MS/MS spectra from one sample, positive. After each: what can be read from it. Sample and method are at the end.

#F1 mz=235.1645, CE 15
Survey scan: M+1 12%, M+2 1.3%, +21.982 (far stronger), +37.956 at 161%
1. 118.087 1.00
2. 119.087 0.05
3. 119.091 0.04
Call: The ion is C10H23N2O4+. Likely class: Carboxylic acids and derivatives. tR 7.4 min.
Assigned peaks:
  118.087: C5H12NO2+

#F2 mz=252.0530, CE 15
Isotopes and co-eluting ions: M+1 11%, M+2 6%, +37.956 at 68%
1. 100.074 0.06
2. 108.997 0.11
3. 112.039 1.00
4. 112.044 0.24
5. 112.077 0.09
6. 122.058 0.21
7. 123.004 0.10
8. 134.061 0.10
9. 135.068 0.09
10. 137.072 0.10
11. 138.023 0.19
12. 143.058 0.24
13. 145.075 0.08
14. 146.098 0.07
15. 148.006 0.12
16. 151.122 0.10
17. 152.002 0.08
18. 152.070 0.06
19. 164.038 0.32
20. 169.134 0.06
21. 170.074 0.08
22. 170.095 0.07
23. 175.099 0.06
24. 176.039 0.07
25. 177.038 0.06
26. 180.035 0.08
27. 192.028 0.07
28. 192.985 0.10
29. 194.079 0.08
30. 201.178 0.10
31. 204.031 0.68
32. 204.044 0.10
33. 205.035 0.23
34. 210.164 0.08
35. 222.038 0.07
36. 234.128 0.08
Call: The ion is C8H14NO6S+. This ion alone may not settle the call. tR 9.2 min.
Assigned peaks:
  112.039: C5H6NO2+
  112.077: C6H10NO+
  134.061: C8H8NO+
  138.023: C3H8NO3S+
  148.006: C4H6NO3S+
  152.002: C3H6NO4S+
  164.038: C5H10NO3S+ (loss of C3H4O3)
  176.039: C6H10NO3S+ (loss of C2H4O3)

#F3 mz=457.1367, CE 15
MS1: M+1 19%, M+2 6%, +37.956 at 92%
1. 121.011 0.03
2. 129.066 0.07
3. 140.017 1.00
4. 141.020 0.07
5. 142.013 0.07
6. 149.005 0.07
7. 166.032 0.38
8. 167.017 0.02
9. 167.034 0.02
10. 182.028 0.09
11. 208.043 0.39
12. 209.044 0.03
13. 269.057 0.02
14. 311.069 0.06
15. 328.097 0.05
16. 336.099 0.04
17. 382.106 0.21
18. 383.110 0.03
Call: C18H25N4O8S+; most likely C18H24N4O8S as [M+H]+. No structure assigned. Likely class: Carboxylic acids and derivatives. tR 10.2 min.
Candidates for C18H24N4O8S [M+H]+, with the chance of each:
  0.52 acetaminophen glutathione conjugate, CC(=O)Nc1ccc(O)c(SCC(NC(=O)CCC(N)C(=O)O)C(=O)NCC(=O)O)c1
  0.48 something else
Assigned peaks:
  129.066: C5H9N2O2+
  140.017: C6H6NOS+
  166.032: C8H8NOS+
  182.028: C8H8NO2S+
  208.043: C10H10NO2S+
  311.069: C13H15N2O5S+
  328.097: C13H18N3O5S+
  382.106: C16H20N3O6S+ (loss of C2H5NO2)

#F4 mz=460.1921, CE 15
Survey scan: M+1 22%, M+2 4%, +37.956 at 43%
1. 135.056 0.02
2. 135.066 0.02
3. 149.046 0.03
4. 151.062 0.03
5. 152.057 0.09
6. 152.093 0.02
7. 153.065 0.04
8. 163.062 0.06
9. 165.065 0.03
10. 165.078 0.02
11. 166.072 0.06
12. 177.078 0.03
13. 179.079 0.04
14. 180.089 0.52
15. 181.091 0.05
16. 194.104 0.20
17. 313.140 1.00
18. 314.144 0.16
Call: 5-methyltetrahydrofolic acid, CN1c2c(nc(N)[nH]c2=O)NCC1CNc1ccc(C(=O)NC(CCC(=O)O)C(=O)O)cc1; C20H25N7O6, [M+H]+. No standard was run. tR 10.5 min.
Candidates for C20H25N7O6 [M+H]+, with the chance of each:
  0.93 5-methyltetrahydrofolic acid, CN1c2c(nc(N)[nH]c2=O)NCC1CNc1ccc(C(=O)NC(CCC(=O)O)C(=O)O)cc1
  0.07 something else
Assigned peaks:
  152.057: C5H6N5O+
  163.062: C7H7N4O+
  166.072: C6H8N5O+
  180.089: C7H10N5O+ (piece *C1CNc2nc(N)[nH]c(=O)c2N1C)
  194.104: C8H12N5O+ (piece *CC1CNc2nc(N)[nH]c(=O)c2N1C)

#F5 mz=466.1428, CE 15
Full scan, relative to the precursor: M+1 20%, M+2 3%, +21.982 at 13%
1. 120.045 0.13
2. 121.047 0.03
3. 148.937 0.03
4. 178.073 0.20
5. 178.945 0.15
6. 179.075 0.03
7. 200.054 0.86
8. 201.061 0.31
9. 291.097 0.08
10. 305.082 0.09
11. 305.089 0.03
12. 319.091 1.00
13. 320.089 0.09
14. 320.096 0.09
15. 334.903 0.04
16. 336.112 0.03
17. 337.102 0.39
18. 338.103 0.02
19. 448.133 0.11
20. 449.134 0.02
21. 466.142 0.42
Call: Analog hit: folic acid | Nc1nc(=O)c2nc(CNc3ccc(C(=O)NC(CCC(=O)O)C(=O)O)cc3)cnc2[nH]1 | [M+Na]+ | delta +2.0157 | +H2. 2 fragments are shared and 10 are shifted. That gives C19H21N7O6 ([M+Na]+). The formula is firmer than the structure. tR 11.0 min.
Assigned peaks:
  120.045: C7H6NO+
  178.073: C7H8N5O+
  337.102: C14H14N6NaO3+
  466.142: C19H21N7NaO6+ precursor

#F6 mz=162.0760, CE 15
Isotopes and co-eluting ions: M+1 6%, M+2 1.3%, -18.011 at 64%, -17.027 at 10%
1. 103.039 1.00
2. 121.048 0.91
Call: The ion is C6H12NO4+. Possibly formed in the source. tR 11.9 min.
Assigned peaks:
  103.039: C4H7O3+ (loss of C2H5NO)

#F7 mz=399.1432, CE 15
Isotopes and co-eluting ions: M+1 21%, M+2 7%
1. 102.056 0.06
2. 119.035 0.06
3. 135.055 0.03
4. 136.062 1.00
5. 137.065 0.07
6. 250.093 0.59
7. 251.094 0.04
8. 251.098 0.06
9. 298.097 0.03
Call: The ion is C15H23N6O5S+. Likely class: 5'-deoxyribonucleosides. tR 13.1 min.
Assigned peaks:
  102.056: C4H8NO2+
  136.062: C5H6N5+
  250.093: C10H12N5O3+

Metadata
Mass spectrometer: Waters SYNAPT G2-S
